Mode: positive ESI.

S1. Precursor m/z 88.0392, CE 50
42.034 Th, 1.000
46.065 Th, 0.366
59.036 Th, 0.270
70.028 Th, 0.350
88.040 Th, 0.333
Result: Ion C3H6NO2+, likely [M+H]+ of C3H5NO2; structure open. RT = 19.8 min.
Peak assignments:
- 42.034: C2H4N+
- 70.028: C3H4NO+
- 88.040: precursor
Candidates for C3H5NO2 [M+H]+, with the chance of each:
- 24% Dehydroalanine, C=C(N)C(=O)O
- 12% aziridine-2-carboxylic acid, O=C(O)C1CN1
- 64% none of these

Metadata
Species: Escherichia coli
MS platform: Thermo Orbitrap Exploris 240
Dose: 4x MIC
Material: culture supernatant
Time: 0 h
Strain: clinical isolate
Data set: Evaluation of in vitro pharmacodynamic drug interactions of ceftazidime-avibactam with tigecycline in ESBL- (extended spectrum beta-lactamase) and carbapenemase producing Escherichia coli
